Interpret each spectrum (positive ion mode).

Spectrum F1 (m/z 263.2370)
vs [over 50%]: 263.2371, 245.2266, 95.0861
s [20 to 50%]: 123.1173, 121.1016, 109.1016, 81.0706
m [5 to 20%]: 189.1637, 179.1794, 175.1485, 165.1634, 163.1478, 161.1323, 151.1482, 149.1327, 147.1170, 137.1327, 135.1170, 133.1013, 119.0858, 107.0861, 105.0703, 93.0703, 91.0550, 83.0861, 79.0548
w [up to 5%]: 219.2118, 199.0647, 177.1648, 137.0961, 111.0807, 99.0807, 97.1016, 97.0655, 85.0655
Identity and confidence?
Ion formula C18H31O+; adduct and structure open. Class: Fatty Acyls. (p = 1.00). Retention 6.3 min.
Fragment ions: 263.2371 C18H31O+ precursor; 245.2266 C18H29+ (loss of H2O); 219.2118 C16H27+ (loss of C2H4O); 189.1637 C14H21+ (loss of C4H10O); 179.1794 C13H23+ (loss of C5H8O); 177.1648 C13H21+ (loss of C5H10O); 175.1485 C13H19+ (loss of C5H12O); 165.1634 C12H21+ (loss of C6H10O); 163.1478 C12H19+ (loss of C6H12O); 161.1323 C12H17+ (loss of C6H14O); 151.1482 C11H19+ (loss of C7H12O); 149.1327 C11H17+ (loss of C7H14O); 147.1170 C11H15+ (loss of C7H16O); 137.1327 C10H17+ (loss of C8H14O); 137.0961 C9H13O+ (loss of C9H18); 135.1170 C10H15+ (loss of C8H16O); 133.1013 C10H13+ (loss of C8H18O); 123.1173 C9H15+ (loss of C9H16O); 121.1016 C9H13+ (loss of C9H18O); 119.0858 C9H11+ (loss of C9H20O); 111.0807 C7H11O+ (loss of C11H20); 109.1016 C8H13+ (loss of C10H18O); 107.0861 C8H11+ (loss of C10H20O); 105.0703 C8H9+ (loss of C10H22O); 99.0807 C6H11O+ (loss of C12H20); 97.1016 C7H13+ (loss of C11H18O); 97.0655 C6H9O+ (loss of C12H22); 95.0861 C7H11+ (loss of C11H20O); 93.0703 C7H9+ (loss of C11H22O); 91.0550 C7H7+ (loss of C11H24O); 85.0655 C5H9O+ (loss of C13H22); 83.0861 C6H11+ (loss of C12H20O); 81.0706 C6H9+ (loss of C12H22O); 79.0548 C6H7+ (loss of C12H24O)

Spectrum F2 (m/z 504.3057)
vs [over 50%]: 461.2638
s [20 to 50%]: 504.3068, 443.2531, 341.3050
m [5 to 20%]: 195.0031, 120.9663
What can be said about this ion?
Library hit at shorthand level: LPE 18:0 | C23H48NO7P | [M+Na]+. Belongs to lysophosphatidylethanolamine. Retention 6.4 min.
Fragment ions: 504.3068 C23H48NNaO7P+ precursor; 461.2638 C21H43NaO7P+ (loss of C2H5N); 443.2531 C21H41NaO6P+ (loss of C2H7NO); 341.3050 C21H41O3+ (loss of C2H7NNaO4P); 195.0031 C3H9NaO6P+

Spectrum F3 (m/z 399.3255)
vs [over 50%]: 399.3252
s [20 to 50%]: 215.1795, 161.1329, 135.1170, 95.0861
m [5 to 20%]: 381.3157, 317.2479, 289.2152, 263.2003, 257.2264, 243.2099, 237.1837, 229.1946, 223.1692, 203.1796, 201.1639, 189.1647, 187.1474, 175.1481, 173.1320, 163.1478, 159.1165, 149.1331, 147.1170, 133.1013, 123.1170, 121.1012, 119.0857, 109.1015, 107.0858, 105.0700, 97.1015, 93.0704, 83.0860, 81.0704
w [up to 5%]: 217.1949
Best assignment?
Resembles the [M+H-2H2O]+ spectrum of ChenoDeoxyCholic acid (CC(CCC(=O)O)C1CCC2C3C(O)CC4CC(O)CCC4(C)C3CCC12C, m/z 357.2788); the precursor differs by +C3H6. Ion formula C27H43O2+. The formula is firmer than the structure. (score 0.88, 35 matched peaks). Retention 6.4 min.
Fragment ions: 399.3252 C27H43O2+ precursor; 381.3157 C27H41O+ (loss of H2O); 317.2479 C21H33O2+ (loss of C6H10); 263.2003 C17H27O2+ (loss of C10H16); 257.2264 C19H29+ (loss of C8H14O2); 229.1946 C17H25+ (loss of C10H18O2); 223.1692 C14H23O2+ (loss of C13H20); 217.1949 C16H25+ (loss of C11H18O2); 215.1795 C16H23+ (loss of C11H20O2); 203.1796 C15H23+ (loss of C12H20O2); 201.1639 C15H21+ (loss of C12H22O2); 189.1647 C14H21+; 175.1481 C13H19+; 173.1320 C13H17+; 163.1478 C12H19+; 161.1329 C12H17+; 159.1165 C12H15+; 149.1331 C11H17+; 147.1170 C11H15+; 135.1170 C10H15+; 133.1013 C10H13+; 123.1170 C9H15+; 121.1012 C9H13+; 119.0857 C9H11+; 109.1015 C8H13+; 107.0858 C8H11+; 105.0700 C8H9+; 97.1015 C7H13+; 95.0861 C7H11+; 93.0704 C7H9+; 83.0860 C6H11+; 81.0704 C6H9+

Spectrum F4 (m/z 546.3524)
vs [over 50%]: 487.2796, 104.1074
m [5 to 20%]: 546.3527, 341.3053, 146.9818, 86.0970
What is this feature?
Lipid LPC 18:0 (C26H54NO7P, [M+Na]+), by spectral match. Compound class: lysophosphatidylcholine. Retention 6.4 min.
Fragment ions: 546.3527 C26H54NNaO7P+ precursor; 487.2796 C23H45NaO7P+ (loss of C3H9N); 341.3053 C21H41O3+; 146.9818 C2H5NaO4P+; 104.1074 C5H14NO+; 86.0970 C5H12N+

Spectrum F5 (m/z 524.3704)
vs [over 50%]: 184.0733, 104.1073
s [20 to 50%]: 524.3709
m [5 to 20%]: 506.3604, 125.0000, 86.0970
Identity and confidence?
Fragments are those of a lysophosphatidylcholine. Mass fits LPC 18:0, C26H54NO7P, as [M+H]+. The spectrum gives chain length, not branching or attachment site. Retention 6.4 min.
Fragment ions: 524.3709 C26H55NO7P+ precursor; 506.3604 C26H53NO6P+ (loss of H2O); 184.0733 C5H15NO4P+; 125.0000 C2H6O4P+; 104.1073 C5H14NO+; 86.0970 C5H12N+

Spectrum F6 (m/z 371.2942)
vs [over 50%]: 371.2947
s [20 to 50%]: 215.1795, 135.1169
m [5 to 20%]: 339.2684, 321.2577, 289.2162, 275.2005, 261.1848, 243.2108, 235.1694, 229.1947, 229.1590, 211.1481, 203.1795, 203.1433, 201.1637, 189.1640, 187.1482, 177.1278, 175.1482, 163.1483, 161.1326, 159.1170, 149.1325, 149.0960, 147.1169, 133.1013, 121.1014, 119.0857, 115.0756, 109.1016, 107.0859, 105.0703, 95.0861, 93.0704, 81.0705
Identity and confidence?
Ion formula C25H39O2+; adduct and structure open. Class: Steroids and steroid derivatives. (p = 1.00). Retention 6.5 min.
Fragment ions: 371.2947 C25H39O2+ precursor; 339.2684 C24H35O+ (loss of CH4O); 321.2577 C24H33+ (loss of CH6O2); 289.2162 C19H29O2+ (loss of C6H10); 275.2005 C18H27O2+ (loss of C7H12); 261.1848 C17H25O2+ (loss of C8H14); 243.2108 C18H27+ (loss of C7H12O2); 235.1694 C15H23O2+ (loss of C10H16); 229.1947 C17H25+ (loss of C8H14O2); 229.1590 C16H21O+ (loss of C9H18O); 215.1795 C16H23+ (loss of C9H16O2); 211.1481 C16H19+ (loss of C9H20O2); 203.1795 C15H23+ (loss of C10H16O2); 203.1433 C14H19O+ (loss of C11H20O); 201.1637 C15H21+ (loss of C10H18O2); 189.1640 C14H21+ (loss of C11H18O2); 187.1482 C14H19+ (loss of C11H20O2); 177.1278 C12H17O+ (loss of C13H22O); 175.1482 C13H19+ (loss of C12H20O2); 163.1483 C12H19+; 161.1326 C12H17+; 159.1170 C12H15+; 149.1325 C11H17+; 149.0960 C10H13O+; 147.1169 C11H15+; 135.1169 C10H15+; 133.1013 C10H13+; 121.1014 C9H13+; 119.0857 C9H11+; 115.0756 C6H11O2+; 109.1016 C8H13+; 107.0859 C8H11+; 105.0703 C8H9+; 95.0861 C7H11+; 93.0704 C7H9+; 81.0705 C6H9+

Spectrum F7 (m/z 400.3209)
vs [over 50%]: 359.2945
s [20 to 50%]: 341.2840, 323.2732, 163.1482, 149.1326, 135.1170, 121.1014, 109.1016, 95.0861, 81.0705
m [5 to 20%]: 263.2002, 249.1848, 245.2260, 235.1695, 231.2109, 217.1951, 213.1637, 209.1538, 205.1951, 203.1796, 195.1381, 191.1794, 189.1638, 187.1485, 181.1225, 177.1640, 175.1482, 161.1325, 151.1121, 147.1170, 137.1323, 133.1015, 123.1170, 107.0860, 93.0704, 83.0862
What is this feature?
Ion formula C26H42NO2+; adduct and structure open. Class: Steroids and steroid derivatives. (p = 0.97). Retention 6.5 min.
Fragment ions: 359.2945 C24H39O2+ (loss of C2H3N); 341.2840 C24H37O+ (loss of C2H5NO); 323.2732 C24H35+ (loss of C2H7NO2); 263.2002 C17H27O2+ (loss of C9H15N); 249.1848 C16H25O2+ (loss of C10H17N); 245.2260 C18H29+ (loss of C8H13NO2); 235.1695 C15H23O2+ (loss of C11H19N); 231.2109 C17H27+ (loss of C9H15NO2); 217.1951 C16H25+ (loss of C10H17NO2); 213.1637 C16H21+ (loss of C10H21NO2); 209.1538 C13H21O2+ (loss of C13H21N); 205.1951 C15H25+ (loss of C11H17NO2); 203.1796 C15H23+ (loss of C11H19NO2); 195.1381 C12H19O2+; 191.1794 C14H23+; 189.1638 C14H21+; 187.1485 C14H19+; 181.1225 C11H17O2+; 177.1640 C13H21+; 175.1482 C13H19+; 163.1482 C12H19+; 161.1325 C12H17+; 151.1121 C10H15O+; 149.1326 C11H17+; 147.1170 C11H15+; 137.1323 C10H17+; 135.1170 C10H15+; 133.1015 C10H13+; 123.1170 C9H15+; 121.1014 C9H13+; 109.1016 C8H13+; 107.0860 C8H11+; 95.0861 C7H11+; 93.0704 C7H9+; 83.0862 C6H11+; 81.0705 C6H9+

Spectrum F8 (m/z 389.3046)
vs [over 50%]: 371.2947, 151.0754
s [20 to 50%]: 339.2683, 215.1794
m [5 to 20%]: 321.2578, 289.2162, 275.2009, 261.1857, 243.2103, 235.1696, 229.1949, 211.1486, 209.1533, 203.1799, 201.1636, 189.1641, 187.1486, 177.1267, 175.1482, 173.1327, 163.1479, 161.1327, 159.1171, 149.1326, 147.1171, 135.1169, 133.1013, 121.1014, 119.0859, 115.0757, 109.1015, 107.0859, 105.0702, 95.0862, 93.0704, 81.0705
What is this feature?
Ion formula C25H41O3+; adduct and structure open. Class: Steroids and steroid derivatives. (p = 1.00). Retention 6.5 min.
Fragment ions: 371.2947 C25H39O2+ (loss of H2O); 339.2683 C24H35O+ (loss of CH6O2); 321.2578 C24H33+ (loss of CH8O3); 289.2162 C19H29O2+ (loss of C6H12O); 275.2009 C18H27O2+ (loss of C7H14O); 261.1857 C17H25O2+ (loss of C8H16O); 243.2103 C18H27+ (loss of C7H14O3); 235.1696 C15H23O2+ (loss of C10H18O); 229.1949 C17H25+ (loss of C8H16O3); 215.1794 C16H23+ (loss of C9H18O3); 211.1486 C16H19+ (loss of C9H22O3); 209.1533 C13H21O2+ (loss of C12H20O); 203.1799 C15H23+ (loss of C10H18O3); 201.1636 C15H21+ (loss of C10H20O3); 189.1641 C14H21+; 187.1486 C14H19+; 177.1267 C12H17O+; 175.1482 C13H19+; 173.1327 C13H17+; 163.1479 C12H19+; 161.1327 C12H17+; 159.1171 C12H15+; 151.0754 C9H11O2+; 149.1326 C11H17+; 147.1171 C11H15+; 135.1169 C10H15+; 133.1013 C10H13+; 121.1014 C9H13+; 119.0859 C9H11+; 115.0757 C6H11O2+; 109.1015 C8H13+; 107.0859 C8H11+; 105.0702 C8H9+; 95.0862 C7H11+; 93.0704 C7H9+; 81.0705 C6H9+
Chance of each structure for C25H42O4 [M+H-H2O]+: Methyl Deoxycholate, COC(=O)CCC(C)C1CCC2C3CCC4CC(O)CCC4(C)C3CC(O)C12C: 0.23; COC1CCC2(C)C(CCC3C2CC(O)C2(C)C(C(C)CCC(=O)O)CCC32)C1: 0.03; not listed: 0.74

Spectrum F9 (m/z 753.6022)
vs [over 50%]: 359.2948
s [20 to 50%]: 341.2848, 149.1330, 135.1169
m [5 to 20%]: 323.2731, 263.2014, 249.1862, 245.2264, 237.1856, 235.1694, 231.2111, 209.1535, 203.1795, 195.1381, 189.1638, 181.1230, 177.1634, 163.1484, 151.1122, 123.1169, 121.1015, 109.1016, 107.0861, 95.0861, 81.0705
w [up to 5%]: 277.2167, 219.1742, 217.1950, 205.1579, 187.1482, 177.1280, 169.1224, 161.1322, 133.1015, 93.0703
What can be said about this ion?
Ion formula C48H81O6+; adduct and structure open. Class: Steroids and steroid derivatives. (p = 1.00). Retention 6.5 min.
Fragment ions: 359.2948 C24H39O2+; 341.2848 C24H37O+; 323.2731 C24H35+; 277.2167 C18H29O2+; 263.2014 C17H27O2+; 249.1862 C16H25O2+; 245.2264 C18H29+; 237.1856 C15H25O2+; 235.1694 C15H23O2+; 231.2111 C17H27+; 219.1742 C15H23O+; 217.1950 C16H25+; 209.1535 C13H21O2+; 203.1795 C15H23+; 195.1381 C12H19O2+; 189.1638 C14H21+; 187.1482 C14H19+; 181.1230 C11H17O2+; 177.1634 C13H21+; 177.1280 C12H17O+; 169.1224 C10H17O2+; 163.1484 C12H19+; 161.1322 C12H17+; 151.1122 C10H15O+; 149.1330 C11H17+; 135.1169 C10H15+; 133.1015 C10H13+; 123.1169 C9H15+; 121.1015 C9H13+; 109.1016 C8H13+; 107.0861 C8H11+; 95.0861 C7H11+; 93.0703 C7H9+; 81.0705 C6H9+

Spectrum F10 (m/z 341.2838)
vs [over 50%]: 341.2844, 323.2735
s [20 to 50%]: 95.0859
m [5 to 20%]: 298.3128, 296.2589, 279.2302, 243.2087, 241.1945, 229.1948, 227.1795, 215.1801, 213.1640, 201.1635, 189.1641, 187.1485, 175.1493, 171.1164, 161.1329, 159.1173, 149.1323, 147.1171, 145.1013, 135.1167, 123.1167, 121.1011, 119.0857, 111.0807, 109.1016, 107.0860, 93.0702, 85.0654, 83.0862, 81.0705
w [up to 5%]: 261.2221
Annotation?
Ion formula C24H37O+; adduct and structure open. Class: Steroids and steroid derivatives. (p = 1.00) Co-elutes with F7, which gives this ion as a fragment: possibly formed in the source. Retention 6.5 min.
Fragment ions: 341.2844 C24H37O+ precursor; 323.2735 C24H35+ (loss of H2O); 261.2221 C18H29O+ (loss of C6H8); 229.1948 C17H25+ (loss of C7H12O); 227.1795 C17H23+ (loss of C7H14O); 215.1801 C16H23+ (loss of C8H14O); 213.1640 C16H21+ (loss of C8H16O); 201.1635 C15H21+ (loss of C9H16O); 189.1641 C14H21+ (loss of C10H16O); 187.1485 C14H19+ (loss of C10H18O); 175.1493 C13H19+ (loss of C11H18O); 171.1164 C13H15+ (loss of C11H22O); 161.1329 C12H17+ (loss of C12H20O); 159.1173 C12H15+ (loss of C12H22O); 149.1323 C11H17+ (loss of C13H20O); 147.1171 C11H15+ (loss of C13H22O); 145.1013 C11H13+ (loss of C13H24O); 135.1167 C10H15+; 123.1167 C9H15+; 121.1011 C9H13+; 119.0857 C9H11+; 111.0807 C7H11O+; 109.1016 C8H13+; 107.0860 C8H11+; 95.0859 C7H11+; 93.0702 C7H9+; 85.0654 C5H9O+; 83.0862 C6H11+; 81.0705 C6H9+

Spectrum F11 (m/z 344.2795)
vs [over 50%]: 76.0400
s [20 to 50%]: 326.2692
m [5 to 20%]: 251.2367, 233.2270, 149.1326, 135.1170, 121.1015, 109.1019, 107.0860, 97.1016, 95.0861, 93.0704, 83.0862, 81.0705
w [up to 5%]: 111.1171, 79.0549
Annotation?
Ion formula C19H38NO4+; adduct and structure open. Class: Carboxylic acids and derivatives. (p = 1.00). Retention 6.5 min.
Fragment ions: 326.2692 C19H36NO3+ (loss of H2O); 251.2367 C17H31O+ (loss of C2H7NO3); 233.2270 C17H29+ (loss of C2H9NO4); 149.1326 C11H17+ (loss of C8H21NO4); 135.1170 C10H15+; 121.1015 C9H13+; 111.1171 C8H15+; 109.1019 C8H13+; 107.0860 C8H11+; 97.1016 C7H13+; 95.0861 C7H11+; 93.0704 C7H9+; 83.0862 C6H11+; 81.0705 C6H9+; 79.0549 C6H7+; 76.0400 C2H6NO2+

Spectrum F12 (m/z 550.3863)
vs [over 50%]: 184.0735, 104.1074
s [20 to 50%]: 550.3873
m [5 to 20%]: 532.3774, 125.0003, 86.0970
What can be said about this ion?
lysophosphatidylcholine; LPC 20:1; C28H56NO7P; [M+H]+. Double-bond position and branching are not determined. Retention 6.5 min.
Fragment ions: 550.3873 C28H57NO7P+ precursor; 532.3774 C28H55NO6P+ (loss of H2O); 184.0735 C5H15NO4P+; 125.0003 C2H6O4P+; 104.1074 C5H14NO+; 86.0970 C5H12N+

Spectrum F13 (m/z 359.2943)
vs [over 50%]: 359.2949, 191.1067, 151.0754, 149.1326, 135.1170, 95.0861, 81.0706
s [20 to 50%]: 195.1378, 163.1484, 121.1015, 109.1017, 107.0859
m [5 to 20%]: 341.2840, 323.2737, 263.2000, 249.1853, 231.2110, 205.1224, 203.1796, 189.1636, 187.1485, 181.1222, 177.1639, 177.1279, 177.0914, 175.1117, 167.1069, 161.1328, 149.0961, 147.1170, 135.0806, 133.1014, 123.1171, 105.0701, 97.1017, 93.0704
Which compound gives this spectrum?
Ion formula C24H39O2+; adduct and structure open. Class: Steroids and steroid derivatives. (p = 1.00). Retention 6.5 min.
Fragment ions: 359.2949 C24H39O2+ precursor; 341.2840 C24H37O+ (loss of H2O); 323.2737 C24H35+ (loss of 2 H2O); 249.1853 C16H25O2+ (loss of C8H14); 231.2110 C17H27+ (loss of C7H12O2); 205.1224 C13H17O2+ (loss of C11H22); 203.1796 C15H23+ (loss of C9H16O2); 195.1378 C12H19O2+ (loss of C12H20); 191.1067 C12H15O2+ (loss of C12H24); 189.1636 C14H21+ (loss of C10H18O2); 187.1485 C14H19+ (loss of C10H20O2); 181.1222 C11H17O2+ (loss of C13H22); 177.1639 C13H21+ (loss of C11H18O2); 177.1279 C12H17O+ (loss of C12H22O); 177.0914 C11H13O2+ (loss of C13H26); 175.1117 C12H15O+ (loss of C12H24O); 167.1069 C10H15O2+ (loss of C14H24); 163.1484 C12H19+ (loss of C12H20O2); 161.1328 C12H17+ (loss of C12H22O2); 151.0754 C9H11O2+; 149.1326 C11H17+; 149.0961 C10H13O+; 147.1170 C11H15+; 135.1170 C10H15+; 135.0806 C9H11O+; 133.1014 C10H13+; 123.1171 C9H15+; 121.1015 C9H13+; 109.1017 C8H13+; 107.0859 C8H11+; 105.0701 C8H9+; 97.1017 C7H13+; 95.0861 C7H11+; 93.0704 C7H9+; 81.0706 C6H9+

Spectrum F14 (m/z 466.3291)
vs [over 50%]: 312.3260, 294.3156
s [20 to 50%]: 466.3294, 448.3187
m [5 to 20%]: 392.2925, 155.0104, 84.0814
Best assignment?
C23H49NO6P+; most likely C23H48NO6P as [M+H]+. No structure assigned. Class: Glycerophospholipids. (p = 0.98). Retention 6.6 min.
Fragment ions: 466.3294 C23H49NO6P+ precursor; 448.3187 C23H47NO5P+ (loss of H2O); 392.2925 C20H43NO4P+ (loss of C3H6O2); 312.3260 C20H42NO+ (loss of C3H7O5P); 294.3156 C20H40N+ (loss of C3H9O6P); 155.0104 C3H8O5P+; 84.0814 C5H10N+

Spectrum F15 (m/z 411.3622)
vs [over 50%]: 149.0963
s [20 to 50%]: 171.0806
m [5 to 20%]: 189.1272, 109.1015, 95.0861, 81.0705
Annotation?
Best ion formula, uncertain: C29H47O+. (p = 0.58). Retention 6.6 min.
Fragment ions: 189.1272 C13H17O+; 171.0806 C12H11O+; 149.0963 C10H13O+; 109.1015 C8H13+; 95.0861 C7H11+; 81.0705 C6H9+

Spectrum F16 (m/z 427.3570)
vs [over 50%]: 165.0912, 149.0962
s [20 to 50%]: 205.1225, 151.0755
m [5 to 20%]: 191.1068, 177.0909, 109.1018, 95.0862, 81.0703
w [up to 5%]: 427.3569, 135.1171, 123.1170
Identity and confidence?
Ion formula C29H47O2+; adduct and structure open. Class: Prenol lipids. (p = 0.92). Retention 6.6 min.
Fragment ions: 427.3569 C29H47O2+ precursor; 205.1225 C13H17O2+; 191.1068 C12H15O2+; 177.0909 C11H13O2+; 165.0912 C10H13O2+; 151.0755 C9H11O2+; 149.0962 C10H13O+; 135.1171 C10H15+; 123.1170 C9H15+; 109.1018 C8H13+; 95.0862 C7H11+; 81.0703 C6H9+

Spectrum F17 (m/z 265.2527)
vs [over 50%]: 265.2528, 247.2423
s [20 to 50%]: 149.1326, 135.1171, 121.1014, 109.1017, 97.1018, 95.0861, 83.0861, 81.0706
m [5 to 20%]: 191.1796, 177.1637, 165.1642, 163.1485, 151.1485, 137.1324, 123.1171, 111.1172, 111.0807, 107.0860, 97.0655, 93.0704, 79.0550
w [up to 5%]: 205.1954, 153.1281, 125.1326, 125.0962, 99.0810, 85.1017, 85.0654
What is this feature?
Ion formula C18H33O+; adduct and structure open. Class: Fatty Acyls. (p = 1.00). Retention 6.6 min.
Fragment ions: 265.2528 C18H33O+ precursor; 247.2423 C18H31+ (loss of H2O); 205.1954 C15H25+ (loss of C3H8O); 191.1796 C14H23+ (loss of C4H10O); 177.1637 C13H21+ (loss of C5H12O); 165.1642 C12H21+ (loss of C6H12O); 163.1485 C12H19+ (loss of C6H14O); 153.1281 C10H17O+ (loss of C8H16); 151.1485 C11H19+ (loss of C7H14O); 149.1326 C11H17+ (loss of C7H16O); 137.1324 C10H17+ (loss of C8H16O); 135.1171 C10H15+ (loss of C8H18O); 125.1326 C9H17+ (loss of C9H16O); 125.0962 C8H13O+ (loss of C10H20); 123.1171 C9H15+ (loss of C9H18O); 121.1014 C9H13+ (loss of C9H20O); 111.1172 C8H15+ (loss of C10H18O); 111.0807 C7H11O+ (loss of C11H22); 109.1017 C8H13+ (loss of C10H20O); 107.0860 C8H11+ (loss of C10H22O); 99.0810 C6H11O+ (loss of C12H22); 97.1018 C7H13+ (loss of C11H20O); 97.0655 C6H9O+ (loss of C12H24); 95.0861 C7H11+ (loss of C11H22O); 93.0704 C7H9+ (loss of C11H24O); 85.1017 C6H13+ (loss of C12H20O); 85.0654 C5H9O+ (loss of C13H24); 83.0861 C6H11+ (loss of C12H22O); 81.0706 C6H9+ (loss of C12H24O); 79.0550 C6H7+ (loss of C12H26O)

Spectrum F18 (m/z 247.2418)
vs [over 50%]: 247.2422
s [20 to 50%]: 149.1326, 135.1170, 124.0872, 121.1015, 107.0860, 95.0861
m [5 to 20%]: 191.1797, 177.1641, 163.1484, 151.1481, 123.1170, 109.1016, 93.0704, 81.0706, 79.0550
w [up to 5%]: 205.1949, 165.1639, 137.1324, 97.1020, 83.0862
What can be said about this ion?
Ion formula C18H31+; adduct and structure open. (p = 1.00). Retention 6.7 min.
Fragment ions: 247.2422 C18H31+ precursor; 205.1949 C15H25+ (loss of C3H6); 191.1797 C14H23+ (loss of C4H8); 177.1641 C13H21+ (loss of C5H10); 165.1639 C12H21+ (loss of C6H10); 163.1484 C12H19+ (loss of C6H12); 151.1481 C11H19+ (loss of C7H12); 149.1326 C11H17+ (loss of C7H14); 137.1324 C10H17+ (loss of C8H14); 135.1170 C10H15+ (loss of C8H16); 123.1170 C9H15+ (loss of C9H16); 121.1015 C9H13+ (loss of C9H18); 109.1016 C8H13+ (loss of C10H18); 107.0860 C8H11+ (loss of C10H20); 97.1020 C7H13+ (loss of C11H18); 95.0861 C7H11+ (loss of C11H20); 93.0704 C7H9+ (loss of C11H22); 83.0862 C6H11+ (loss of C12H20); 81.0706 C6H9+ (loss of C12H22); 79.0550 C6H7+ (loss of C12H24)

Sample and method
Organism: Mus musculus
Instrument: Q Exactive
Method: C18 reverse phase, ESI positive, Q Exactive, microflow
Extract: methanol-water (4:1)
Health: healthy
Material: feces
Treatment: iron-deficient diet
Diet phase: returned to normal diet
Time: day 75
Project: 09182020 Mouse diet study microflow
Keywords: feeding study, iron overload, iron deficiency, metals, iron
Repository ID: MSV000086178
